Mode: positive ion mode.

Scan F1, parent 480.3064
m=339.2908 i=100 = C21H39O3+; m=308.3015 i=6; m=184.0724 i=47 = C5H15NO4P+; m=155.0103 i=9 = C3H8O5P+; m=104.1071 i=18 = C5H14NO+; m=62.0595 i=6 = C2H8NO+; m=44.0494 i=12 = C2H6N+
What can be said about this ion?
Ion formula C23H47NO7P+; adduct and structure open. RT 185 s.

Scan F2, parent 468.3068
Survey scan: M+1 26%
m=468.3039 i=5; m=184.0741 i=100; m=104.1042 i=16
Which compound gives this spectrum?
Ion formula C22H47NO7P+; adduct and structure open. RT 186 s.

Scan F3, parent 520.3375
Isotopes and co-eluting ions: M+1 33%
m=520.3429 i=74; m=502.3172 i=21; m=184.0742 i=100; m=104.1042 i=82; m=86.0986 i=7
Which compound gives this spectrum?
C26H50NO7P, seen as [M+H]+: LPC 18:2. RT 188 s.

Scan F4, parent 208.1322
m=131.0527 i=20; m=131.0431 i=30; m=120.0816 i=71 = C8H10N+ loss of C4H8O2; m=119.0537 i=20; m=111.0438 i=10 = C6H7O2+ loss of C6H11N; m=107.0482 i=50 = C7H7O+; m=103.0545 i=100 = C8H7+; m=91.0550 i=10 = C7H7+; m=87.0413 i=10; m=79.0578 i=30; m=77.0318 i=10; m=60.0818 i=30 = C3H10N+; m=59.0752 i=10; m=58.0590 i=10
What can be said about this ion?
Ion formula C12H18NO2+; adduct and structure open. RT 190 s.

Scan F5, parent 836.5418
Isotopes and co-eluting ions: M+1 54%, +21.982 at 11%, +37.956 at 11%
m=658.5463 i=4; m=651.5367 i=100; m=651.4722 i=8; m=650.4898 i=4; m=649.5225 i=8; m=649.4974 i=4; m=637.5344 i=4; m=570.2569 i=4; m=524.2642 i=4 = C23H43NO10P+; m=354.2922 i=8; m=341.3256 i=4; m=184.0780 i=4
Annotation?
Fragments are those of a phosphatidylserine. Mass fits PS 40:6, C46H78NO10P, as [M+H]+. RT 193 s.

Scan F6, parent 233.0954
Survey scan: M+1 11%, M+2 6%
m=130.0859 i=39 = C6H12NO2+; m=130.0667 i=95; m=116.0158 i=44 = C4H6NOS+; m=113.0398 i=96 = C9H5+; m=112.0395 i=21 = C5H6NO2+; m=87.0280 i=38; m=85.0106 i=69 = C4H5S+; m=84.0816 i=74 = C5H10N+; m=84.0442 i=21 = C4H6NO+; m=79.0526 i=21; m=74.0106 i=27; m=72.0795 i=100 = C4H10N+; m=58.9942 i=31 = C2H3S+; m=55.0526 i=21
Annotation?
C9H17N2O3S+; most likely C9H16N2O3S as [M+H]+. No structure assigned. Likely class: Carboxylic acids and derivatives. RT 195 s.
Chance of each structure for C9H16N2O3S [M+H]+: CCCC1NC(C(=O)NCC(=O)O)CS1 (in silico) (11%) | CC(C)C1NC(C(=O)NCC(=O)O)CS1 (in silico) (4%) | something else (85%)

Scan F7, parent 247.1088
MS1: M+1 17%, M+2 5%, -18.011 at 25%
m=188.0705 i=51 = C11H10NO2+ (piece *C(Cc1c[nH]c2ccccc12)C(=O)O); m=170.0564 i=23; m=159.0920 i=85 = C10H11N2+ tryptophan immonium; m=146.0578 i=100; m=144.0826 i=24; m=143.0707 i=11 = C7H11O3+; m=142.0656 i=7 = C10H8N+; m=132.0776 i=40; m=130.0635 i=53; m=124.0825 i=7; m=118.0651 i=30 = C8H8N+ (piece *c1c[nH]c2ccccc12); m=117.0595 i=7; m=86.0959 i=7; m=60.0773 i=9
Best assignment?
Neutral formula C13H14N2O3 ([M+H]+); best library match N-Acetyltryptophan, SMILES CC(=O)NC(Cc1c[nH]c2ccccc12)C(=O)O. RT 195 s.

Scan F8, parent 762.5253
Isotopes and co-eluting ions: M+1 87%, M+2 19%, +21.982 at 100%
m=760.6296 i=8; m=760.5754 i=8; m=760.5366 i=8; m=577.5214 i=100 = C37H69O4+; m=576.5391 i=8; m=575.4667 i=8 = C36H63O5+; m=186.0853 i=8; m=185.0708 i=8; m=184.0799 i=32 = C5H14NO6+
What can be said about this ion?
phosphatidylserine; PS 34:1; C40H76NO10P; [M+H]+. RT 198 s.

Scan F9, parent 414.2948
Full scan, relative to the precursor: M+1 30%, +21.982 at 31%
m=268.2361 i=25 = C15H30N3O+; m=240.2347 i=25; m=211.2161 i=12 = C13H27N2+; m=211.2018 i=12; m=147.0753 i=100 = C5H11N2O3+; m=130.0476 i=37; m=101.0741 i=12; m=84.0443 i=25 = C4H6NO+; m=75.0553 i=12 = C2H7N2O+
Which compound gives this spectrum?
C21H40N3O5+; most likely C21H39N3O5 as [M+H]+. No structure assigned. RT 198 s.
Chance of each structure for C21H39N3O5 [M+H]+: CCCCCCCCCCCCCC(=O)NC(CCC(N)=O)C(=O)NCC(=O)O (in silico) (9%) | CCCCCCCCCCCCCC(=O)NCC(=O)NC(CCC(N)=O)C(=O)O (in silico) (8%) | something else (83%)

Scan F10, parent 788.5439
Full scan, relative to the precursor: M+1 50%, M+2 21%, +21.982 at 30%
m=603.5366 i=100 = C39H71O4+; m=603.4744 i=8; m=589.5201 i=8 = C38H69O4+; m=589.4996 i=8; m=524.2990 i=8 = C24H47NO9P+
Best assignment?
phosphatidylserine; PS 36:2; C42H78NO10P; [M+H]+. RT 201 s.

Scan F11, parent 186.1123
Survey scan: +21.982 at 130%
m=169.0555 i=50; m=86.0959 i=100 = C5H12N+; m=69.0659 i=50; m=41.0389 i=100 = C3H5+
Annotation?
Ion formula C9H16NO3+; adduct and structure open. Likely class: Carboxylic acids and derivatives. RT 201 s.

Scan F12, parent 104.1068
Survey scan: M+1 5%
m=104.1085 i=12; m=60.0817 i=100 = C3H10N+ protonated trimethylamine; m=59.0741 i=6; m=58.0664 i=68 = C3H8N+ dimethyliminium; m=45.0520 i=6; m=45.0360 i=31; m=44.0512 i=41
Best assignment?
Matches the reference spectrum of Choline. Formula C5H14NO, ion [M]+, structure C[N+](C)(C)CCO. RT 209 s.

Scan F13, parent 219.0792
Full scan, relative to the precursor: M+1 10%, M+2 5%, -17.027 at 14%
m=116.0508 i=61 = C8H6N+; m=116.0159 i=14 = C4H6NOS+; m=99.0248 i=100 = C5H7S+; m=86.9888 i=7 = C3H3OS+; m=84.0443 i=9 = C4H6NO+; m=82.0645 i=10 = C5H8N+; m=80.0491 i=6 = C5H6N+; m=74.0047 i=6 = C2H4NS+; m=73.0107 i=13 = C3H5S+; m=70.0645 i=26 = C4H8N+; m=65.0356 i=10; m=58.9932 i=25; m=58.0654 i=24 = C3H8N+; m=55.0162 i=7
Identity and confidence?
C8H15N2O3S+; most likely C8H14N2O3S as [M+H]+. No structure assigned. Likely class: Carboxylic acids and derivatives. RT 213 s.
Chance of each structure for C8H14N2O3S [M+H]+: CC1(C)NC(C(=O)NCC(=O)O)CS1 (in silico) (11%) | CCC1NC(C(=O)NCC(=O)O)CS1 (in silico) (6%) | C=CCSCC(N)C(=O)NCC(=O)O (in silico) (3%) | something else (80%)

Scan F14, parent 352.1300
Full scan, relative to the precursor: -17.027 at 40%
m=317.0977 i=40 = C16H17N2O3S+ loss of H2O + NH3; m=220.0411 i=40 = C11H10NO2S+; m=217.0642 i=100 = C8H13N2O3S+; m=211.0977 i=20; m=202.0241 i=20; m=176.0700 i=20 = C10H10NO2+; m=160.0402 i=100 = C9H6NO2+; m=148.0689 i=40; m=146.0614 i=20; m=120.0801 i=20 = C8H10N+; m=116.0568 i=20; m=114.0401 i=60; m=98.0234 i=20 = C4H4NO2+
Which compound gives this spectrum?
Ion formula C16H22N3O4S+; adduct and structure open. RT 215 s.
Chance of each structure: Penicillin G, CC1(C)SC2C(NC(=O)Cc3ccccc3)C(=O)N2C1C(=O)O as [M+NH4]+ (30%) | Epicillin, CC1(C)SC2C(NC(=O)C(N)C3=CCC=CC3)C(=O)N2C1C(=O)O as [M+H]+ (15%) | something else (55%)

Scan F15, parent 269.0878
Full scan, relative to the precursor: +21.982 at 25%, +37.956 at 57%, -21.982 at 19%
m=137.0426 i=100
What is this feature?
Ion formula C10H13N4O5+; adduct and structure open. RT 216 s.
Chance of each structure for C10H12N4O5 [M+H]+: Inosine, O=c1nc[nH]c2c1ncn2C1OC(CO)C(O)C1O (13%) | Allopurinol riboside, OCC1OC(n2ncc3c(O)ncnc32)C(O)C1O (10%) | something else (77%)

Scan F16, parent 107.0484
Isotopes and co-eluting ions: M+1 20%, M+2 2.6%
m=81.0328 i=12 = C5H5O+ loss of C2H2; m=79.0527 i=12 = C6H7+ loss of CO; m=77.0392 i=100 = C6H5+ loss of CH2O; m=55.0162 i=12; m=51.0223 i=24 = C4H3+ loss of C3H4O
Identity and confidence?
Ion formula C7H7O+; adduct and structure open. RT 219 s.

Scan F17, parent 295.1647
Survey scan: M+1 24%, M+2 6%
m=194.0725 i=5; m=136.0722 i=100; m=132.0987 i=5; m=121.0629 i=5; m=120.0800 i=9 = C8H10N+; m=119.0490 i=19 = C8H7O+; m=91.0522 i=14; m=86.0985 i=19; m=69.0718 i=5
What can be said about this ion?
H-Tyr-Leu-OH, CC(C)CC(NC(=O)C(N)Cc1ccc(O)cc1)C(=O)O or a close isomer (C15H22N2O4, [M+H]+). RT 220 s.
Chance of each structure for C15H22N2O4 [M+H]+: H-Tyr-Leu-OH, CC(C)CC(NC(=O)C(N)Cc1ccc(O)cc1)C(=O)O (39%) | H-Tyr-Ile-OH, CCC(C)C(NC(=O)C(N)Cc1ccc(O)cc1)C(=O)O (9%) | something else (52%)

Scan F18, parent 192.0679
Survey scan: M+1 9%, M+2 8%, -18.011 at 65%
m=144.0674 i=10; m=133.0305 i=18 = C5H9O2S+ (piece *C(CCSC)C(=O)O); m=104.0525 i=55 = C4H10NS+ loss of C3H4O3; m=102.0554 i=10 = C4H8NO2+ loss of C3H6OS; m=98.0594 i=63 = C5H8NO+ loss of C2H6O2S; m=87.0267 i=14 = C4H7S+; m=74.0626 i=5; m=74.0239 i=11 = C2H4NO2+; m=68.0489 i=12 = C4H6N+; m=61.0111 i=86 = C2H5S+; m=56.0486 i=100 = C3H6N+; m=43.0183 i=13 = C2H3O+
Best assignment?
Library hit: N-acetyl-dl-methionine; C7H13NO3S; [M+H]+; CSCCC(NC(C)=O)C(=O)O. RT 222 s.

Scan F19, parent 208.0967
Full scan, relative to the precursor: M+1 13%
m=136.0737 i=42; m=119.0458 i=32; m=118.0269 i=11; m=109.0580 i=11; m=107.0451 i=11; m=102.0582 i=32; m=102.0369 i=11; m=98.0594 i=100 = C5H8NO+; m=91.0548 i=82 = C7H7+; m=90.0319 i=11; m=75.0272 i=11; m=74.0239 i=21 = C2H4NO2+; m=68.0489 i=21 = C4H6N+; m=56.0476 i=21
What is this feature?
Ion formula C11H14NO3+; adduct and structure open. RT 222 s.

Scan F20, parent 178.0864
m=136.0753 i=37 = C8H10NO+ loss of C2H2O; m=119.0458 i=20; m=119.0259 i=5; m=119.0136 i=5; m=114.0369 i=6; m=107.0510 i=10; m=91.0535 i=100 = C7H7+ loss of C3H5NO2; m=65.0378 i=5 = C5H5+; m=58.9963 i=5
Which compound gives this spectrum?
Ion formula C10H12NO2+; adduct and structure open. RT 223 s.
Chance of each structure: N-[(E)-2-(4-hydroxyphenyl)ethenyl]acetamide, CC(=O)NC=Cc1ccc(O)cc1 as [M+H]+ (18%) | N-acetyloctopamine, CC(=O)NCC(O)c1ccc(O)cc1 as [M+H-H2O]+ (3%) | something else (79%)

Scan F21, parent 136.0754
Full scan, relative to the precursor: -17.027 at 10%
m=107.0496 i=12 = C7H7O+ loss of CH3N; m=91.0549 i=100 = C7H7+ loss of CH3NO; m=77.0391 i=6 = C6H5+ loss of C2H5NO; m=65.0401 i=23
Best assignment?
Ion formula C8H10NO+; adduct and structure open. Another ion of the same compound would help confirm this. RT 224 s.

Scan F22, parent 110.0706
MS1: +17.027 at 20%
m=93.0489 i=50; m=93.0435 i=75 = C5H5N2+ loss of NH3; m=83.0591 i=50 = C4H7N2+ loss of HCN; m=82.0466 i=25; m=81.0454 i=50 = C4H5N2+ loss of CH3N; m=66.0321 i=25; m=56.0498 i=100 = C3H6N+ loss of C2H2N2; m=42.0324 i=25 = C2H4N+ loss of C3H4N2
Annotation?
Ion formula C5H8N3+; adduct and structure open. RT 228 s.

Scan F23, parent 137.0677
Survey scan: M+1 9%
m=137.0658 i=40; m=119.0306 i=9; m=110.0376 i=7; m=94.0642 i=100 = C6H8N+ loss of HNCO; m=94.0410 i=6; m=93.0584 i=22; m=92.0485 i=41 = C6H6N+ loss of CH3NO; m=80.0491 i=8 = C5H6N+ loss of C2H3NO; m=79.0440 i=8; m=78.0315 i=39; m=67.0546 i=14 = C5H7+ loss of C2H2N2O; m=65.0356 i=21; m=53.0383 i=12 = C4H5+ loss of C3H4N2O; m=42.0342 i=5 = C2H4N+ loss of C5H5NO
Identity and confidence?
Ion formula C7H9N2O+; adduct and structure open. Likely class: Pyridines and derivatives. RT 228 s.

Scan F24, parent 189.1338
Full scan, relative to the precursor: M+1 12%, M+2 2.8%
m=130.0908 i=8; m=130.0844 i=10; m=107.0598 i=5 = C6H7N2+ loss of CH10N2O2; m=86.0047 i=10; m=70.0645 i=100 = C4H8N+; m=60.0589 i=13; m=58.9942 i=8
What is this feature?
C7H17N4O2+; most likely C7H16N4O2 as [M+H]+. No structure assigned. Likely class: Carboxylic acids and derivatives. RT 228 s.
Chance of each structure for C7H16N4O2 [M+H]+: Arginine methyl ester, COC(=O)C(N)CCCN=C(N)N (11%) | something else (89%)

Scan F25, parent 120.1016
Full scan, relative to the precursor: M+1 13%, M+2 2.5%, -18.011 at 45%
m=102.0910 i=100 = C5H12NO+ loss of H2O; m=93.0462 i=20; m=59.0698 i=20; m=58.0643 i=60 = C3H8N+ loss of C2H6O2; m=56.0487 i=40 = C3H6N+ loss of C2H8O2; m=43.0202 i=40
What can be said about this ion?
Ion formula C5H14NO2+; adduct and structure open. RT 229 s.
Chance of each structure for C5H13NO2 [M+H]+: 1-hydroxy-2-(trimethylazaniumyl)ethanolate, C[N+](C)(C)CC([O-])O (18%) | something else (82%)

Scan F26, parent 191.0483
m=88.0219 i=100 = C3H6NS+; m=76.0237 i=7; m=58.9931 i=10
Which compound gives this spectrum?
C6H11N2O3S+; most likely C6H10N2O3S as [M+H]+. No structure assigned. RT 229 s.
Chance of each structure for C6H10N2O3S [M+H]+: 2-[[(4R)-1,3-thiazolidine-4-carbonyl]amino]acetic acid, O=C(O)CNC(=O)C1CSCN1 (in silico) (19%) | something else (81%)

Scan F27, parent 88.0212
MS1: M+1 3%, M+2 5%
m=71.0619 i=5; m=61.0122 i=11; m=58.9964 i=100 = C2H3S+ loss of CH3N; m=57.9893 i=11; m=54.0346 i=5 = C3H4N+ loss of H2S; m=44.9822 i=11; m=44.0512 i=16
What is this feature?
Ion formula C3H6NS+; adduct and structure open. May be an in-source fragment. RT 230 s.

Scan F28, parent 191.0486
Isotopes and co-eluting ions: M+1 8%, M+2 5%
m=88.0206 i=100 = C3H6NS+; m=76.0200 i=5 = C2H6NS+; m=58.9953 i=8 = C2H3S+
Annotation?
C6H11N2O3S+; most likely C6H10N2O3S as [M+H]+. No structure assigned. Likely class: Carboxylic acids and derivatives. RT 230 s.
Chance of each structure for C6H10N2O3S [M+H]+: 2-[[(4R)-1,3-thiazolidine-4-carbonyl]amino]acetic acid, O=C(O)CNC(=O)C1CSCN1 (in silico) (22%) | something else (78%)

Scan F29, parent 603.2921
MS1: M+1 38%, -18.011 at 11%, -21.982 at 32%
m=441.2349 i=25 = C21H39NaO6P+; m=361.2879 i=34; m=317.0550 i=25; m=287.2588 i=34 = C17H35O3+; m=287.2350 i=100; m=287.2183 i=17; m=269.2472 i=17 = C17H33O2+; m=269.2264 i=42 = C20H29+; m=245.2328 i=25; m=203.1921 i=17; m=189.1630 i=17 = C14H21+; m=189.1553 i=17; m=155.0137 i=34; m=155.0032 i=17
What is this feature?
Ion formula C27H49NaO11P+; adduct and structure open. Another ion of the same compound would help confirm this. RT 240 s.

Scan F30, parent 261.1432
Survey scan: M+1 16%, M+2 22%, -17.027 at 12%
m=184.0970 i=13 = C9H14NO3+ loss of C2H7NO2; m=170.1171 i=13 = C9H16NO2+ loss of C2H5NO3; m=138.0992 i=10; m=132.0972 i=10; m=130.0508 i=10 = C5H8NO3+; m=98.9842 i=10; m=84.0443 i=41 = C4H6NO+; m=81.0315 i=10; m=72.0808 i=100 = C4H10N+; m=56.0498 i=6 = C3H6N+; m=41.0362 i=6
What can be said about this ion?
C11H21N2O5+; most likely C11H20N2O5 as [M+H]+. No structure assigned. RT 240 s.
Chance of each structure for C11H20N2O5 [M+H]+: COC(=O)C(NC(=O)CCC(N)C(=O)O)C(C)C (in silico) (14%) | something else (86%)

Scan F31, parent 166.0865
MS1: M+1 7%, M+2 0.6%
m=120.0799 i=100 = C8H10N+ phenylalanine immonium; m=103.0530 i=56 = C8H7+ loss of CH5NO2; m=93.0692 i=7 = C7H9+ (piece *Cc1ccccc1); m=91.0535 i=5 = C7H7+ benzyl/tropylium; m=77.0379 i=11 = C6H5+ phenyl
Identity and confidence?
Putatively Phenylalanine (C9H11NO2, [M+H]+): NC(Cc1ccccc1)C(=O)O. RT 246 s.

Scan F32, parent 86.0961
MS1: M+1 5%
m=53.0148 i=10; m=44.0522 i=33; m=43.0553 i=72 = C3H7+ loss of C2H5N; m=41.0399 i=100 = C3H5+ loss of C2H7N
What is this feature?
Ion formula C5H12N+; adduct and structure open. May be an in-source fragment. RT 252 s.

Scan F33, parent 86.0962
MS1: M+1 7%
m=56.0508 i=10 = C3H6N+ loss of C2H6; m=44.0494 i=74 = C2H6N+ loss of C3H6; m=43.0580 i=42; m=42.0360 i=15; m=41.0398 i=100 = C3H5+ loss of C2H7N
Identity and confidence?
Ion formula C5H12N+; adduct and structure open. May be an in-source fragment. RT 253 s.

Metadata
Organism: Homo sapiens
Instrument: ABI Sciex 6600 TripleTOF
Study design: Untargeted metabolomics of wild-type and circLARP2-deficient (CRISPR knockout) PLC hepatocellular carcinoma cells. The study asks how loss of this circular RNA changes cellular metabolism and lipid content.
Strain: PLC/PRF/5 (PLC) hepatocellular carcinoma cell line
Genotype: wild type
Material: Cultured cells
Run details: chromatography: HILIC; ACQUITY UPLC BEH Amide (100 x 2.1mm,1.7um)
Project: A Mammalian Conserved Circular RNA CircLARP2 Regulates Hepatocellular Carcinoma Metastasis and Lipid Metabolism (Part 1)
